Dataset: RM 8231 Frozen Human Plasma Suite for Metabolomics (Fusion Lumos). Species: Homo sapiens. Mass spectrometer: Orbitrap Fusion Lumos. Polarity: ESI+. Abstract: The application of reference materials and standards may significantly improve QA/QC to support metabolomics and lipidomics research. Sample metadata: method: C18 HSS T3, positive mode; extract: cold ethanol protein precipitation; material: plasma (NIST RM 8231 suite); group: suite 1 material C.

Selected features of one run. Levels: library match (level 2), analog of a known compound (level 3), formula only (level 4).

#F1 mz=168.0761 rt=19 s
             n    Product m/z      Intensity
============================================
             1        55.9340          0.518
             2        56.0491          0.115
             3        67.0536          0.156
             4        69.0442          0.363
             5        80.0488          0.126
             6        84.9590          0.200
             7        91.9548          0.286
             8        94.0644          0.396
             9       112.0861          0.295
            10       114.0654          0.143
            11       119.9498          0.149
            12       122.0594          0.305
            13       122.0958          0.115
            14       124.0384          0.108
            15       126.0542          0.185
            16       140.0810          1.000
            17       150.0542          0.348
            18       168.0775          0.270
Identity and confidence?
Ion formula C7H10N3O2+; adduct and structure open. This ion alone may not settle the call. Confidence 0.97.
Peaks: 168.0775 C7H10N3O2+ precursor | 140.0810 C6H10N3O+ | 126.0542 C6H8NO2+ | 124.0384 C6H6NO2+ | 114.0654 C4H8N3O+ | 112.0861 C5H10N3+ | 94.0644 C6H8N+ | 80.0488 C5H6N+ | 69.0442 C3H5N2+ | 67.0536 C5H7+ | 56.0491 C3H6N+

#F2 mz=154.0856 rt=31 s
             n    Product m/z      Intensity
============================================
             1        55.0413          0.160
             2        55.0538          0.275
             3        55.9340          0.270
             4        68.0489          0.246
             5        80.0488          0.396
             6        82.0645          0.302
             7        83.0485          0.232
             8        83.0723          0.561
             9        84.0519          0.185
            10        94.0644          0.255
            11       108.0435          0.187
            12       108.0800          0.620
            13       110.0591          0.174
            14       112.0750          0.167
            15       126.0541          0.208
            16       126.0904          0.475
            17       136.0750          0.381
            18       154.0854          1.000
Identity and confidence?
Ion formula C8H12NO2+; adduct and structure open. Confidence 0.99.
Peaks: 154.0854 C8H12NO2+ precursor | 136.0750 C8H10NO+ | 126.0904 C7H12NO+ | 126.0541 C6H8NO2+ | 112.0750 C6H10NO+ | 110.0591 C6H8NO+ | 108.0800 C7H10N+ | 108.0435 C6H6NO+ | 94.0644 C6H8N+ | 83.0485 C5H7O+ | 82.0645 C5H8N+ | 80.0488 C5H6N+ | 68.0489 C4H6N+ | 55.0538 C4H7+

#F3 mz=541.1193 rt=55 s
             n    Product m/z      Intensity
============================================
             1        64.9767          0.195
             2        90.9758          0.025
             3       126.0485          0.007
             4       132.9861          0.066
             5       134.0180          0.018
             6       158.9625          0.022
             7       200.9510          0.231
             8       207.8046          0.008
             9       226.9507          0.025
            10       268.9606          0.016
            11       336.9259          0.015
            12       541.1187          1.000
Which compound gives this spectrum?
No confident match or formula.

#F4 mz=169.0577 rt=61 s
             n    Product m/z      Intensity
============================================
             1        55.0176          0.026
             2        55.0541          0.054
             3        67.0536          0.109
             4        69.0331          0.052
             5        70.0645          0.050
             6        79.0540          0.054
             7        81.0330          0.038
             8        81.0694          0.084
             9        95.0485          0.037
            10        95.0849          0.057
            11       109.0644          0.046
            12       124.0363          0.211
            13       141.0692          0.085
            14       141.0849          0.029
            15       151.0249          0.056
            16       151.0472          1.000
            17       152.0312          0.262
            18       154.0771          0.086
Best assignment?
Likely formula C5H10N2O3 ([M+Na]+, ion C5H10N2NaO3+). Confidence 0.99.
Peaks: 152.0312 C5H7NNaO3+ | 151.0472 C5H8N2NaO2+ | 124.0363 C4H7NNaO2+ | 70.0645 C4H8N+ | 69.0331 C4H5O+ | 67.0536 C5H7+ | 55.0541 C4H7+
Chance of each structure for C5H10N2O3 [M+Na]+: Glutamine, NC(=O)CCC(N)C(=O)O: 44% | Isoglutamine, NC(=O)C(N)CCC(=O)O: 7% | 6-hydroxypiperazine-2-carboxylic acid, O=C(O)C1CNCC(O)N1: 4% | none of these: 45%

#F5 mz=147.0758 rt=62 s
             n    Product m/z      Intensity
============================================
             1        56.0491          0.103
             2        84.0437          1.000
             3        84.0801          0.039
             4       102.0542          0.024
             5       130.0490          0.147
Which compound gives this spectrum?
Level 2: Glutamine | C5H10N2O3 | [M+H]+ | N=C(O)CCC(N)C(=O)O.
Peaks: 130.0490 C5H8NO3+ | 102.0542 C4H8NO2+ | 84.0437 C4H6NO+ | 56.0491 C3H6N+

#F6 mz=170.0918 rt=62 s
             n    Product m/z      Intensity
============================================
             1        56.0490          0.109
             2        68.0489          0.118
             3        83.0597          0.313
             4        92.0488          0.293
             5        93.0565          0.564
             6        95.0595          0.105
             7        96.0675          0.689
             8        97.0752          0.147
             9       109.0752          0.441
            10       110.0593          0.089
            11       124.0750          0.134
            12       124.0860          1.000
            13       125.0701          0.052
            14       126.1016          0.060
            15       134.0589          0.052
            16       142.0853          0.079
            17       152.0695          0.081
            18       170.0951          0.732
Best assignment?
[M+H]+ of C7H11N3O2. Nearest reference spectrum 1-Methyl-L-histidine, Cn1cnc(CC(N)C(=O)O)c1; the fit is partial, so an isomer is as likely. The spectrum does not separate it from 3-methylhistidine (Cn1cncc1CC(N)C(=O)O).
Peaks: 126.1016 C6H12N3+ | 125.0701 C6H9N2O+ | 124.0860 C6H10N3+ | 109.0752 C6H9N2+ | 97.0752 C5H9N2+ | 83.0597 C4H7N2+ | 68.0489 C4H6N+ | 56.0490 C3H6N+

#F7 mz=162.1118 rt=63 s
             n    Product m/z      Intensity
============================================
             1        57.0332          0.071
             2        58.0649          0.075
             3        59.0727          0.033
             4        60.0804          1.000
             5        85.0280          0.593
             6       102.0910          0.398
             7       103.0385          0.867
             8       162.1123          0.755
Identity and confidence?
Ion formula C7H16NO3+; adduct and structure open. Confidence 1.00.
Peaks: 162.1123 C7H16NO3+ precursor | 103.0385 C4H7O3+ | 102.0910 C5H12NO+ | 85.0280 C4H5O2+ | 60.0804 C3H10N+ | 58.0649 C3H8N+ | 57.0332 C3H5O+

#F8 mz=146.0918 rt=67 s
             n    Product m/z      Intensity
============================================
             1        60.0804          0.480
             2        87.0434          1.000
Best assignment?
Ion formula C5H12N3O2+; adduct and structure open. Confidence 1.00.
Peaks: 87.0434 C4H7O2+ | 60.0804 C3H10N+
Chance of each structure for C5H11N3O2 [M+H]+: 4-guanidinobutanoic acid, NC(N)=NCCCC(=O)O: 26% | none of these: 74%

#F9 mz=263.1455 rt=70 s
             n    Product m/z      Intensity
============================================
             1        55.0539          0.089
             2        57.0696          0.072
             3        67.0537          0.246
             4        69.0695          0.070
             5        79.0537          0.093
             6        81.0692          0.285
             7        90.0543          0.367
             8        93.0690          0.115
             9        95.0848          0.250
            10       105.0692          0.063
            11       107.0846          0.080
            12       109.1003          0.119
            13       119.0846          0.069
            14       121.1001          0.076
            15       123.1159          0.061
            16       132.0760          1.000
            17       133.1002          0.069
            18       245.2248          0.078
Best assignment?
Ion formula C8H19N6O4+; adduct and structure open. Confidence 0.94.
Peaks: 132.0760 C4H10N3O2+ | 90.0543 C3H8NO2+ | 57.0696 C4H9+ | 55.0539 C4H7+

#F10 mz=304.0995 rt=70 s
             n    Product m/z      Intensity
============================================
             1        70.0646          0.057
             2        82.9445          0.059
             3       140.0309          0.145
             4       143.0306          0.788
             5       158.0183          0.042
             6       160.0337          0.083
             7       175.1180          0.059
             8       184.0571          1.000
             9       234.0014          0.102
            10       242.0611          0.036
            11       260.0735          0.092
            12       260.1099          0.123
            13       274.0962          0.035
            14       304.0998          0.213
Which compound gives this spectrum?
Likely formula C10H19NO8 ([M+Na]+, ion C10H19NNaO8+). Confidence 0.97.
Peaks: 304.0998 C10H19NNaO8+ precursor | 184.0571 C6H11NNaO4+ | 143.0306 C4H8NaO4+ | 140.0309 C4H7NNaO3+ | 70.0646 C4H8N+
Chance of each structure for C10H19NO8 [M+Na]+: CC(O)C(NC(C=O)C(O)C(O)C(O)CO)C(=O)O (in silico): 21% | none of these: 79%

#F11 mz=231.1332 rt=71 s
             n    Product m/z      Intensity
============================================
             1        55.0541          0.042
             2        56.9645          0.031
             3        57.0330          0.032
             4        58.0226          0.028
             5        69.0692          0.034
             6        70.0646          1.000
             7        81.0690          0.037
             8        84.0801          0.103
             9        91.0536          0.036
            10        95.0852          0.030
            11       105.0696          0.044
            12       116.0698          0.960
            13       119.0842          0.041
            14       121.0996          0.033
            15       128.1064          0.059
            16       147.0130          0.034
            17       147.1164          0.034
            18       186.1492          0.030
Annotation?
Ion formula C10H19N2O4+; adduct and structure open. Confidence 1.00.
Peaks: 128.1064 C7H14NO+ | 119.0842 C9H11+ | 116.0698 C5H10NO2+ | 105.0696 C8H9+ | 84.0801 C5H10N+ | 70.0646 C4H8N+ | 55.0541 C4H7+

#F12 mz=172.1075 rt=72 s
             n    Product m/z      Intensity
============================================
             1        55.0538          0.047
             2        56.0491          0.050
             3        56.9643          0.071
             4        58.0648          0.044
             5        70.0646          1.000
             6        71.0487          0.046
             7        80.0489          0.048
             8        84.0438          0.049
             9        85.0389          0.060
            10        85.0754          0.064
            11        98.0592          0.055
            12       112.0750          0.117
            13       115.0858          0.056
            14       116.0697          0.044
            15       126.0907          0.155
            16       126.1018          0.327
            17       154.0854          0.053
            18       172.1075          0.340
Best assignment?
Ion formula C7H14N3O2+; adduct and structure open. Confidence 0.99.
Peaks: 172.1075 C7H14N3O2+ precursor | 126.1018 C6H12N3+ | 116.0697 C5H10NO2+ | 115.0858 C5H11N2O+ | 112.0750 C6H10NO+ | 98.0592 C5H8NO+ | 85.0754 C4H9N2+ | 85.0389 C3H5N2O+ | 84.0438 C4H6NO+ | 80.0489 C5H6N+ | 71.0487 C4H7O+ | 70.0646 C4H8N+ | 58.0648 C3H8N+ | 56.0491 C3H6N+ | 55.0538 C4H7+

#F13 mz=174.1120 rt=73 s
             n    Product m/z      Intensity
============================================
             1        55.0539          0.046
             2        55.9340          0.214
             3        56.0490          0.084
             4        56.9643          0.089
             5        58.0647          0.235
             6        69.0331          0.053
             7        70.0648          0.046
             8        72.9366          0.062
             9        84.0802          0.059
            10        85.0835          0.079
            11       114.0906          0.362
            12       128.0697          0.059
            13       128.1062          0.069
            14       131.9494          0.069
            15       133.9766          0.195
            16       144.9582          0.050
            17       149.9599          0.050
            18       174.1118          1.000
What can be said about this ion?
Ion formula C8H16NO3+; adduct and structure open. Confidence 0.98.
Peaks: 174.1118 C8H16NO3+ precursor | 128.1062 C7H14NO+ | 128.0697 C6H10NO2+ | 114.0906 C6H12NO+ | 84.0802 C5H10N+ | 70.0648 C4H8N+ | 69.0331 C4H5O+ | 58.0647 C3H8N+ | 56.0490 C3H6N+ | 55.0539 C4H7+
Chance of each structure for C8H16NO3 [M]+: COC(=O)C1C(O)CC[N+]1(C)C (in silico): 6% | COC(=O)C1CC(O)C[N+]1(C)C (in silico): 5% | (4,4-dimethylmorpholin-4-ium-2-yl) acetate, CC(=O)OC1C[N+](C)(C)CCO1: 3% | none of these: 86%

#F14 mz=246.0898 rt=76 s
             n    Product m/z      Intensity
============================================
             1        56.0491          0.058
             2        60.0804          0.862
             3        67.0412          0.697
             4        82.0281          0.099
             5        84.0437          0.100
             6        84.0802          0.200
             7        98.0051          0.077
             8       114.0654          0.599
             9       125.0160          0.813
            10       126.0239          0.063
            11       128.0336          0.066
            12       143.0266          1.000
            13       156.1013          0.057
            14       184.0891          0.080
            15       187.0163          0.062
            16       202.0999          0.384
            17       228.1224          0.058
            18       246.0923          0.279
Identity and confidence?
Likely formula C9H16N3O3S ([M]+, ion C9H16N3O3S+). Confidence 0.73.
Peaks: 202.0999 C8H16N3OS+ | 187.0163 C6H7N2O3S+ | 184.0891 C8H14N3S+ | 156.1013 C8H14NO2+ | 143.0266 C5H7N2OS+ | 128.0336 C5H6NO3+ | 125.0160 C5H5N2S+ | 114.0654 C4H8N3O+ | 98.0051 C4H4NS+ | 84.0802 C5H10N+ | 84.0437 C4H6NO+ | 82.0281 C4H4NO+ | 60.0804 C3H10N+ | 56.0491 C3H6N+
Chance of each structure: C[N+](C)(C)C(C(=O)[O-])C(O)c1c[nH]c(=S)[nH]1 as [M]+: 18% | C[N+](C)(C)C(Cc1cnc(SO)[nH]1)C(=O)O as [M]+: 6% | none of these: 76%

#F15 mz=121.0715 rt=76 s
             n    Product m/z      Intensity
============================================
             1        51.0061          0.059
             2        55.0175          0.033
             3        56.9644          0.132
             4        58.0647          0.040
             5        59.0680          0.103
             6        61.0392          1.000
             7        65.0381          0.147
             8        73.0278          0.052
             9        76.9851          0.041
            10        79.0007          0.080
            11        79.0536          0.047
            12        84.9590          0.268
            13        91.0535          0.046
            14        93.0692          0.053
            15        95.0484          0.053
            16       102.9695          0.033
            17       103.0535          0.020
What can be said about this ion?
Ion formula C2H9N4O2+; adduct and structure open. Confidence 0.96.

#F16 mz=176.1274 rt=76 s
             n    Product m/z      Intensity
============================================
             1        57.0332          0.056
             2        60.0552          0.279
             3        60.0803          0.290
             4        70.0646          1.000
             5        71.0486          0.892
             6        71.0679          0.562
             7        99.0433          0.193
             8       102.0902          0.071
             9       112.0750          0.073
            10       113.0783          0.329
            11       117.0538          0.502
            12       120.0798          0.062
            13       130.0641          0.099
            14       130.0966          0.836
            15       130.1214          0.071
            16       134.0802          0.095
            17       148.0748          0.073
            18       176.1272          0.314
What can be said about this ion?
Ion formula C8H18NO3+; adduct and structure open. Confidence 0.92.
Peaks: 176.1272 C8H18NO3+ precursor | 134.0802 C5H12NO3+ | 130.1214 C7H16NO+ | 117.0538 C5H9O3+ | 112.0750 C6H10NO+ | 102.0902 C5H12NO+ | 99.0433 C5H7O2+ | 71.0486 C4H7O+ | 70.0646 C4H8N+ | 60.0803 C3H10N+ | 57.0332 C3H5O+

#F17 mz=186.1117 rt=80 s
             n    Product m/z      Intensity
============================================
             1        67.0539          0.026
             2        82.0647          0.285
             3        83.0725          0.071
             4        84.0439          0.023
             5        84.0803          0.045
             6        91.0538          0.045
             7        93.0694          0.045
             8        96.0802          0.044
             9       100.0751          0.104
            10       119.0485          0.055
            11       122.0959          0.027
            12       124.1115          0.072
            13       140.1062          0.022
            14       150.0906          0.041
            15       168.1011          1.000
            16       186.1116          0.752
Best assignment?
Formula C9H15NO3, ion [M+H]+. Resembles Ecgonine (CN1C2CCC1C(C(=O)O)C(O)C2) but not peak for peak; possibly an isomer.
Peaks: 186.1116 C9H16NO3+ precursor | 168.1011 C9H14NO2+ | 124.1115 C8H14N+ | 100.0751 C5H10NO+ | 93.0694 C7H9+ | 82.0647 C5H8N+

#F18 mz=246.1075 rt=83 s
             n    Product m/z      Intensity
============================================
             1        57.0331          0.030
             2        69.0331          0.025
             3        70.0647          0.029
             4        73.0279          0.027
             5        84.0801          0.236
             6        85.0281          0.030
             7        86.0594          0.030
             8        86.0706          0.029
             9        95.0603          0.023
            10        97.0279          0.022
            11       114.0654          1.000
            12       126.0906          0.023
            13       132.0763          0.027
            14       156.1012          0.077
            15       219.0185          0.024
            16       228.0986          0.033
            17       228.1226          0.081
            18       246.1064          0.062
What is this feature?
Likely formula C9H15N3O5 ([M+H]+, ion C9H16N3O5+). Confidence 0.88.
Peaks: 246.1064 C9H16N3O5+ precursor | 156.1012 C8H14NO2+ | 114.0654 C4H8N3O+ | 84.0801 C5H10N+

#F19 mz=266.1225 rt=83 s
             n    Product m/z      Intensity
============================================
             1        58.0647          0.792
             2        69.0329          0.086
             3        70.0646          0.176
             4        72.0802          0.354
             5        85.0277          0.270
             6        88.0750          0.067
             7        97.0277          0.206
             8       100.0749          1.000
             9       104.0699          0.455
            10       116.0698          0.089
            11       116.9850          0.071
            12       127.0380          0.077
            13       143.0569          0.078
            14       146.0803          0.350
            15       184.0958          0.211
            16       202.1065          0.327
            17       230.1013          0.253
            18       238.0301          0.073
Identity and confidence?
Ion formula C10H20NO7+; adduct and structure open. Confidence 1.00.
Peaks: 230.1013 C10H16NO5+ | 202.1065 C9H16NO4+ | 184.0958 C9H14NO3+ | 146.0803 C6H12NO3+ | 127.0380 C6H7O3+ | 116.0698 C5H10NO2+ | 104.0699 C4H10NO2+ | 100.0749 C5H10NO+ | 97.0277 C5H5O2+ | 88.0750 C4H10NO+ | 85.0277 C4H5O2+ | 72.0802 C4H10N+ | 70.0646 C4H8N+ | 69.0329 C4H5O+ | 58.0647 C3H8N+

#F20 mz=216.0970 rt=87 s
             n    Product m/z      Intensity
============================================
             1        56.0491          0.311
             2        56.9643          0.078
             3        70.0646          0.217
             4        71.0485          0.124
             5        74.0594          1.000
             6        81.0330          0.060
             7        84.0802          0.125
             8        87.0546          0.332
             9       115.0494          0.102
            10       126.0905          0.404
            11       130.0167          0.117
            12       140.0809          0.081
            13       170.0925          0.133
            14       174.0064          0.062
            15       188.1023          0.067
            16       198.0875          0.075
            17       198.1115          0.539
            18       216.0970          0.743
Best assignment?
Ion formula C8H14N3O4+; adduct and structure open. Confidence 0.99.
Peaks: 216.0970 C8H14N3O4+ precursor | 188.1023 C7H14N3O3+ | 140.0809 C6H10N3O+ | 126.0905 C7H12NO+ | 115.0494 C4H7N2O2+ | 87.0546 C3H7N2O+ | 84.0802 C5H10N+ | 81.0330 C5H5O+ | 74.0594 C3H8NO+ | 71.0485 C4H7O+ | 70.0646 C4H8N+ | 56.0491 C3H6N+

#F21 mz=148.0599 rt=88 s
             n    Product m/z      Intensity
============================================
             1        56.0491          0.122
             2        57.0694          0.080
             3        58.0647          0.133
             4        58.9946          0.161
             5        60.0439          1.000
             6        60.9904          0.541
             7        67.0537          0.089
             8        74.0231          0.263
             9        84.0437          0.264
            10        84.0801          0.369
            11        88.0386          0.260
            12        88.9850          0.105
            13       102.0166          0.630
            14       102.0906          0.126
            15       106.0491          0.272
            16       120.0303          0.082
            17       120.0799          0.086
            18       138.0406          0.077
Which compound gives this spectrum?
Likely formula C5H9NO4 ([M+H]+, ion C5H10NO4+). Confidence 0.91.
Peaks: 106.0491 C3H8NO3+ | 88.0386 C3H6NO2+ | 84.0437 C4H6NO+ | 74.0231 C2H4NO2+ | 60.0439 C2H6NO+ | 58.0647 C3H8N+ | 57.0694 C4H9+ | 56.0491 C3H6N+
Chance of each structure for C5H9NO4 [M+H]+: N-acetylserine, CC(=O)NC(CO)C(=O)O: 28% | glutamic acid, NC(CCC(=O)O)C(=O)O: 4% | threo-beta-Methylaspartic acid, CC(C(=O)O)C(N)C(=O)O: 4% | none of these: 64%

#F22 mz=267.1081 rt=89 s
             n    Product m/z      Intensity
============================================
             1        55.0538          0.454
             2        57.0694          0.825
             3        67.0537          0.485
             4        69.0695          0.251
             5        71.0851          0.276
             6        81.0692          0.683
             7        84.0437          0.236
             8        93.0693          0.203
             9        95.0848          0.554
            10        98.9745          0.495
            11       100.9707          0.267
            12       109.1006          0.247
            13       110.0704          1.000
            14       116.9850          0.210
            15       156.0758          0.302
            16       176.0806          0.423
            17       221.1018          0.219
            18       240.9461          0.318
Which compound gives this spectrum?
Likely formula C11H14N4O4 ([M+H]+, ion C11H15N4O4+). Confidence 0.73.
Peaks: 221.1018 C10H13N4O2+ | 176.0806 C9H10N3O+ | 156.0758 C6H10N3O2+ | 110.0704 C5H8N3+ | 109.1006 C8H13+ | 95.0848 C7H11+ | 93.0693 C7H9+ | 84.0437 C4H6NO+ | 81.0692 C6H9+ | 71.0851 C5H11+ | 69.0695 C5H9+ | 67.0537 C5H7+ | 57.0694 C4H9+ | 55.0538 C4H7+
Chance of each structure for C11H14N4O4 [M+H]+: O=C1CCC(C(=O)NC(Cc2cnc[nH]2)C(=O)O)N1: 10% | none of these: 90%

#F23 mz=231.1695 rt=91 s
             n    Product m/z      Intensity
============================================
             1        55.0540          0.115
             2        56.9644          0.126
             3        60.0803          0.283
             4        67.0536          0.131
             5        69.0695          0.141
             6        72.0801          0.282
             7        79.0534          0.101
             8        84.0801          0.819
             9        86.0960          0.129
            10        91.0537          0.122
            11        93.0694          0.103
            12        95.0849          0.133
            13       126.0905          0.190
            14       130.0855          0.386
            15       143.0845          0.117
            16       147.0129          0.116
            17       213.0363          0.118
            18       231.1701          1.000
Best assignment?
Ion formula C11H23N2O3+; adduct and structure open. Confidence 0.90.
Peaks: 231.1701 C11H23N2O3+ precursor | 130.0855 C6H12NO2+ | 126.0905 C7H12NO+ | 95.0849 C7H11+ | 93.0694 C7H9+ | 91.0537 C7H7+ | 86.0960 C5H12N+ | 84.0801 C5H10N+ | 79.0534 C6H7+ | 72.0801 C4H10N+ | 69.0695 C5H9+ | 67.0536 C5H7+ | 60.0803 C3H10N+ | 55.0540 C4H7+
Chance of each structure for C11H23N2O3 [M]+: (5-acetamido-5-carboxypentyl)-trimethylazanium, CC(=O)NC(CCCC[N+](C)(C)C)C(=O)O: 30% | none of these: 70%

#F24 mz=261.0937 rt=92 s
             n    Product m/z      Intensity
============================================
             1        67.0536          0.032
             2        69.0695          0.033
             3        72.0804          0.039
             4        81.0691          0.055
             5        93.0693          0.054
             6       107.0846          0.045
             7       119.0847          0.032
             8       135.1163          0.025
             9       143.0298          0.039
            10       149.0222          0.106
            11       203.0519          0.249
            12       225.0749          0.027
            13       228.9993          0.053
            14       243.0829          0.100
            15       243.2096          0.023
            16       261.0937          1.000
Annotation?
Likely formula C9H18O7 ([M+Na]+, ion C9H18NaO7+). Confidence 0.95.
Peaks: 261.0937 C9H18NaO7+ precursor | 243.0829 C9H16NaO6+ | 203.0519 C6H12NaO6+ | 143.0298 C4H8NaO4+ | 119.0847 C9H11+ | 107.0846 C8H11+ | 93.0693 C7H9+ | 81.0691 C6H9+ | 69.0695 C5H9+ | 67.0536 C5H7+
Chance of each structure for C9H18O7 [M+Na]+: 4,5,6,7,8,9-hexahydroxynonan-2-one, CC(=O)CC(O)C(O)C(O)C(O)C(O)CO: 17% | none of these: 83%

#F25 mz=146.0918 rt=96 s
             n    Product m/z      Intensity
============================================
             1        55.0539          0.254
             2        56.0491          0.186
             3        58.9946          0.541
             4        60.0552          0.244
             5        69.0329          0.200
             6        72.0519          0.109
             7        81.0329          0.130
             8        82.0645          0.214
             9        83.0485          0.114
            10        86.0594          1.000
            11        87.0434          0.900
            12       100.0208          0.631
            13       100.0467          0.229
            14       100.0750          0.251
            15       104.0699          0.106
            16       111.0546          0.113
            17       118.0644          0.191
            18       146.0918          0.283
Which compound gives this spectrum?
Likely formula C5H11N3O2 ([M+H]+, ion C5H12N3O2+). Confidence 0.98.
Peaks: 146.0918 C5H12N3O2+ precursor | 111.0546 C5H7N2O+ | 104.0699 C4H10NO2+ | 87.0434 C4H7O2+ | 86.0594 C4H8NO+ | 69.0329 C4H5O+ | 56.0491 C3H6N+ | 55.0539 C4H7+
Chance of each structure for C5H11N3O2 [M+H]+: 4-guanidinobutanoic acid, NC(N)=NCCCC(=O)O: 46% | 4-(hydrazinylmethylideneamino)butanoic acid, NN=CNCCCC(=O)O: 7% | none of these: 47%

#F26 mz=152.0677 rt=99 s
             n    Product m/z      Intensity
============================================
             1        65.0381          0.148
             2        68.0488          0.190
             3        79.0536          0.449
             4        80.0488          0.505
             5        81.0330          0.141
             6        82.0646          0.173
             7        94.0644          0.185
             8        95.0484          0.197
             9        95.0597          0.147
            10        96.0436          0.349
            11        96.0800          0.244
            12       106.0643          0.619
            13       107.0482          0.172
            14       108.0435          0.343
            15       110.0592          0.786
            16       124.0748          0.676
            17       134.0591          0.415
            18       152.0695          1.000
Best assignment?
Likely formula C6H11NO2 ([M+Na]+, ion C6H11NNaO2+). This ion alone may not settle the call. Confidence 0.92.
Peaks: 110.0592 C6H8NO+ | 96.0436 C5H6NO+ | 95.0484 C6H7O+ | 94.0644 C6H8N+ | 82.0646 C5H8N+ | 81.0330 C5H5O+ | 80.0488 C5H6N+ | 79.0536 C6H7+ | 68.0488 C4H6N+ | 65.0381 C5H5+

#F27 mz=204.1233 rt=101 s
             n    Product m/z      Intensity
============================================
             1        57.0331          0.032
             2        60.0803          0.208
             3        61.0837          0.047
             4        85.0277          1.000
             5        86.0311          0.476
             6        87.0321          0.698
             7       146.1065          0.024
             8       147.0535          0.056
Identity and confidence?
Ion formula C9H18NO4+; adduct and structure open. Confidence 1.00.
Peaks: 85.0277 C4H5O2+ | 60.0803 C3H10N+

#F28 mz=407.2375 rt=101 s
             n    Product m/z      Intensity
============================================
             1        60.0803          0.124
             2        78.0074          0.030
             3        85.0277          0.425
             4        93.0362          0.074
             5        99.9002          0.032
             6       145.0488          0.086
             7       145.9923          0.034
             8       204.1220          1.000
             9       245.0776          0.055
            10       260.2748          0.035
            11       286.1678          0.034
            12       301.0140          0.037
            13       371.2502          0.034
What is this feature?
Ion formula C18H35N2O8+; adduct and structure open. Confidence 0.98.
Peaks: 204.1220 C9H18NO4+ | 145.0488 C6H9O4+ | 85.0277 C4H5O2+ | 60.0803 C3H10N+

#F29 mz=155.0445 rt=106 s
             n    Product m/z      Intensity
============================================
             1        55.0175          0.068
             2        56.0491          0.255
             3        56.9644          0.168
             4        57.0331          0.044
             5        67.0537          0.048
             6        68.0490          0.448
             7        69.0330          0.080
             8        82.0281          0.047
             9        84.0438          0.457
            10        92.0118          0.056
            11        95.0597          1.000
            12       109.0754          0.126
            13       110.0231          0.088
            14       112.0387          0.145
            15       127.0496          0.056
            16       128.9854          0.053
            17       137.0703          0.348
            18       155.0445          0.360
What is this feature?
Ion formula C6H7N2O3+; adduct and structure open. Confidence 1.00.
Peaks: 155.0445 C6H7N2O3+ precursor | 127.0496 C5H7N2O2+ | 112.0387 C5H6NO2+ | 110.0231 C5H4NO2+ | 84.0438 C4H6NO+ | 82.0281 C4H4NO+ | 69.0330 C4H5O+ | 68.0490 C4H6N+ | 67.0537 C5H7+ | 57.0331 C3H5O+ | 56.0491 C3H6N+ | 55.0175 C3H3O+
